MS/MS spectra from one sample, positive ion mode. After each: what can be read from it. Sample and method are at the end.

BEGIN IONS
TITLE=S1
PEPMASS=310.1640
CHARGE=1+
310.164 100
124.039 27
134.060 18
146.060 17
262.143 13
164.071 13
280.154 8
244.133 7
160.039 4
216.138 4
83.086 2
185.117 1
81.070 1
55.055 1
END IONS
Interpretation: Fragment formulas: 134.060 C8H8NO+, 124.039 C6H6NO2+. Ion formula probably C16H24NO5+. Elutes at 187 s.

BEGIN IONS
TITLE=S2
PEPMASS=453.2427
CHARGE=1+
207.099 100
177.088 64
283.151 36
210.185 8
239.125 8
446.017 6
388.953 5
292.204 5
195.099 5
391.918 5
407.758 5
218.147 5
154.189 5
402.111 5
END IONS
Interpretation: Fragments: 207.099 C8H11N6O+, 177.088 C7H9N6+. Best formula C21H33FN6O2S as [M+H]+; not identified further. Elutes at 242 s.

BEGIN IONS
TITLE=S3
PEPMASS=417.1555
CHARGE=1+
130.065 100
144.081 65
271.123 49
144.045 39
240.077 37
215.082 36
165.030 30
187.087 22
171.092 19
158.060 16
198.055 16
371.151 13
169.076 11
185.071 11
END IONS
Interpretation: Fragment formulas: 144.081 C10H10N+, 130.065 C9H8N+. Likely formula C23H20N4O4 ([M+H]+, ion C23H21N4O4+). Elutes at 268 s.

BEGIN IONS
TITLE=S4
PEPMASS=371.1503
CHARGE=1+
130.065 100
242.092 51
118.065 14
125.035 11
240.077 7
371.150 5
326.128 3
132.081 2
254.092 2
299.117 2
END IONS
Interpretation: Main product ions: 242.092 C13H12N3O2+, 130.065 C9H8N+, 118.065 C8H8N+. Likely formula C22H18N4O2 ([M+H]+, ion C22H19N4O2+). Likely class: Indoles and derivatives. Elutes at 273 s.
Chance of each structure for C22H18N4O2 [M+H]+: OC1=NC(Cc2c[nH]c3ccccc23)C(O)=NC1=Cc1c[nH]c2ccccc12 (in silico) (0.13); Scequinadoline J, CC=C1NC(=O)C(Cc2c[nH]c3ccccc23)n2c1nc1ccccc1c2=O (0.03); O=C1NC(Cc2cc3ccccc3[nH]2)C(=O)NC1=Cc1c[nH]c2ccccc12 (in silico) (0.03); other (0.81)

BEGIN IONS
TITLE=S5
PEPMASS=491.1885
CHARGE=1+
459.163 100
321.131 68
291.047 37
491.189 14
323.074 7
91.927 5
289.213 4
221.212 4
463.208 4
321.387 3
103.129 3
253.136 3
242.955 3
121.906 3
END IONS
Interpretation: Fragments: 459.163 C22H28NaO9+, 321.131 C15H22NaO6+. Likely formula C23H32O10 ([M+Na]+, ion C23H32NaO10+). Elutes at 336 s.

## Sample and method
Source: Methylobacter tundripaludum
Acquired on: Q-Exactive
Preparation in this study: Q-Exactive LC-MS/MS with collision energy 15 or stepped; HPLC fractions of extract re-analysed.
Study design: Non-targeted MS/MS screening of natural products from the methanotroph Methylobacter tundripaludum. Wild type, a knockout mutant and 15N-labelled cultures were analysed, along with chromatographic fractions for structure elucidation.
Run details: genotype: wild type
Data set: Methylobacter Natural Product Discovery
